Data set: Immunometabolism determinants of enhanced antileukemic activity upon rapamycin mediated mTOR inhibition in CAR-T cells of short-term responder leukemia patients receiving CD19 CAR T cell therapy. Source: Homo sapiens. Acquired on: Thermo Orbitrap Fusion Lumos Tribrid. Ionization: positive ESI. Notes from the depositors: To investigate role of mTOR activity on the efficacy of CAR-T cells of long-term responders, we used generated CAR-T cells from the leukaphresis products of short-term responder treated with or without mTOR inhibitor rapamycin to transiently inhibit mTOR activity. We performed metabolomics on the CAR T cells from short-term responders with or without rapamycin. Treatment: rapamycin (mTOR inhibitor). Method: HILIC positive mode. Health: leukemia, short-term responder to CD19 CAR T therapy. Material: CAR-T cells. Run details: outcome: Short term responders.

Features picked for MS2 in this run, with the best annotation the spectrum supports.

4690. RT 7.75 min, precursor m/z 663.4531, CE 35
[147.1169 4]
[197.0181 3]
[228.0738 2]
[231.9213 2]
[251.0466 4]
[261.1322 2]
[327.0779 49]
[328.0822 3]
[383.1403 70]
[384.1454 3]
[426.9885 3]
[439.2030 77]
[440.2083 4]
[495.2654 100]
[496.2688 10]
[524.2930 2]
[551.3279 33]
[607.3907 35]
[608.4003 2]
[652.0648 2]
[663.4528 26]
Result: No annotation.

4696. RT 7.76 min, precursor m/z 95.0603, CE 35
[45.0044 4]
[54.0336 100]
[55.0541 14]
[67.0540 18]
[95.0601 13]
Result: Fragments: 55.0541 C4H7+, 54.0336 C3H4N+. Composition C5H7N2+; not identified further. May be an in-source fragment. (p = 1.00)

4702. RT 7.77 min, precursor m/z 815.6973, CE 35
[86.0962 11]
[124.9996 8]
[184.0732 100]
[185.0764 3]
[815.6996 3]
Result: Fragments are those of a sphingomyelin. Mass fits SM 42:1;O2, C47H95N2O6P, as [M+H]+.

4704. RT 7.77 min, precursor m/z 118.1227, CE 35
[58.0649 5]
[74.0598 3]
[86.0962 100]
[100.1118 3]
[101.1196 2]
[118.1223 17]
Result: Composition C6H16NO+; not identified further. (p = 1.00)

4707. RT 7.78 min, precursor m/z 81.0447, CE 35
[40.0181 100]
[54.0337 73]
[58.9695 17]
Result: Composition C4H5N2+; not identified further. (p = 0.97)

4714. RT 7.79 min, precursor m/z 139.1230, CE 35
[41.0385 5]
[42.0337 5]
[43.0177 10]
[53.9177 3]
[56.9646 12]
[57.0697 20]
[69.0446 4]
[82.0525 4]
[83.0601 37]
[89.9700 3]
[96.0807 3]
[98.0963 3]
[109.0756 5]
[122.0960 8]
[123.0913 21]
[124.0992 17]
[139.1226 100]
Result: Composition C8H15N2+; not identified further. (p = 1.00)

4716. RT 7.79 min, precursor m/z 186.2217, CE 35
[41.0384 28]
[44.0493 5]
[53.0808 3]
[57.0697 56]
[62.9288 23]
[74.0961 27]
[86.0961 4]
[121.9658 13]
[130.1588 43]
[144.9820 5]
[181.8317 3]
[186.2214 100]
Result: Composition C12H28N+; not identified further. (p = 1.00)

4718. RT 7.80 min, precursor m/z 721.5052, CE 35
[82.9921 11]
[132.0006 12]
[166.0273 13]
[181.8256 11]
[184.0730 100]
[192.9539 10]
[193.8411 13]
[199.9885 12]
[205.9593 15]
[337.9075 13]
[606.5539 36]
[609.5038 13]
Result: No annotation.

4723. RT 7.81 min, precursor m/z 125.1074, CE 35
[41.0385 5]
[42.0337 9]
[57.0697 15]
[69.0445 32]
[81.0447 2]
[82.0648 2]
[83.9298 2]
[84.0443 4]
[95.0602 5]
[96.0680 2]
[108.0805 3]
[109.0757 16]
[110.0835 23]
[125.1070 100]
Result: Composition C7H13N2+; not identified further. (p = 1.00)

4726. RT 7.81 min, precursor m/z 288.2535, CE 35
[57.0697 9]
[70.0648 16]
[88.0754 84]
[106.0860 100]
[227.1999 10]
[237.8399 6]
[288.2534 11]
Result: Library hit: Lauryl diethanolamide; C16H33NO3; [M+H]+; O=C(CCCCCCCCCCC)N(CCO)CCO. Chain, branch and double-bond positions are not determined.

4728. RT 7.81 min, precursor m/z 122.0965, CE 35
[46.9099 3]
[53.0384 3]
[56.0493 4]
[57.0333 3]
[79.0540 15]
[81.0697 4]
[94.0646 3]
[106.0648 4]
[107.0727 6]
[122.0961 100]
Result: Composition C8H12N+; not identified further. Class: Pyridines and derivatives. (p = 1.00)

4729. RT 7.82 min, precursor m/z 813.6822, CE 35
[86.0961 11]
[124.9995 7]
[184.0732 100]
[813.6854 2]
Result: Level 3: SM 42:2;O2 | C47H93N2O6P | [M+H]+. Sum composition; the individual chains are not resolved.

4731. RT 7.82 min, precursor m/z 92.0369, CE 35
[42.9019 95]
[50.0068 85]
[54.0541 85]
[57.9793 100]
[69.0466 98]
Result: Unknown.

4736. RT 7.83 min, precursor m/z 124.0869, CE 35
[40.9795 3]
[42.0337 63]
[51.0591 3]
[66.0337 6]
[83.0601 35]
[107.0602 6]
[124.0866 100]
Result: Composition C6H10N3+; not identified further. (p = 0.98)

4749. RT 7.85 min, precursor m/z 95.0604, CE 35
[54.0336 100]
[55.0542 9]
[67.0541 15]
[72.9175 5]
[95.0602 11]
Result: Composition C5H7N2+; not identified further. May be an in-source fragment. (p = 1.00)

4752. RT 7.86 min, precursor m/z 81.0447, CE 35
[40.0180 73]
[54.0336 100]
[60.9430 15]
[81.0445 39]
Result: Composition C4H5N2+; not identified further. (p = 1.00)

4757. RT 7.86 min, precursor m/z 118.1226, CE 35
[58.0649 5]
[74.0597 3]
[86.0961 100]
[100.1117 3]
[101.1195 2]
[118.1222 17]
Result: Assigned ions: 86.0961 C5H12N+, 58.0649 C3H8N+. Composition C6H16NO+; not identified further. (p = 1.00)

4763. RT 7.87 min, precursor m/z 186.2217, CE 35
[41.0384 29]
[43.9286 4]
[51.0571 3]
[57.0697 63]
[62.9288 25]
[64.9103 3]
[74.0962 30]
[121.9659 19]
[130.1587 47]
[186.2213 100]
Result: Fragments: 130.1587 C8H20N+, 74.0962 C4H12N+, 57.0697 C4H9+, 41.0384 C3H5+. Composition C12H28N+; not identified further. (p = 1.00)

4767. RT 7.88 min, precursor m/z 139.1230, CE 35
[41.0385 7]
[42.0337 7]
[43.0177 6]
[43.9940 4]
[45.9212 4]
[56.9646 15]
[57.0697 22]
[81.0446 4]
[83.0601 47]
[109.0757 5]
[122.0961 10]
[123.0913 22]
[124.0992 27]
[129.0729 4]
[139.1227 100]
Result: Fragments: 123.0913 C7H11N2+, 122.0961 C8H12N+, 83.0601 C4H7N2+, 57.0697 C4H9+, 42.0337 C2H4N+, 41.0385 C3H5+. Composition C8H15N2+; not identified further. (p = 1.00)

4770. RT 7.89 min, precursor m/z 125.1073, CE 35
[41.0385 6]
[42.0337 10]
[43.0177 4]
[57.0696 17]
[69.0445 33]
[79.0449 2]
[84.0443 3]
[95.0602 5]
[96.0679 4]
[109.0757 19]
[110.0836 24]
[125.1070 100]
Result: Fragments: 109.0757 C6H9N2+, 95.0602 C5H7N2+, 69.0445 C3H5N2+, 57.0696 C4H9+, 42.0337 C2H4N+, 41.0385 C3H5+. Composition C7H13N2+; not identified further. Class: Azoles. (p = 1.00)

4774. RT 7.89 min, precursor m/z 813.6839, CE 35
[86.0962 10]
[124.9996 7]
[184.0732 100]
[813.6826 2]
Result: Level 3: SM 42:2;O2 | C47H93N2O6P | [M+H]+. Only the total of carbons and double bonds is known.

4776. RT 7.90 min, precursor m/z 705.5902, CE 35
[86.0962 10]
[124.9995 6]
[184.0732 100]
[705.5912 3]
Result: Fragment formulas: 184.0732 C5H15NO4P+, 124.9995 C2H6O4P+, 86.0962 C5H12N+. SM 34:0;O2, C39H81N2O6P, [M+H]+; sphingomyelin by its class-specific fragments. Only the total of carbons and double bonds is known.
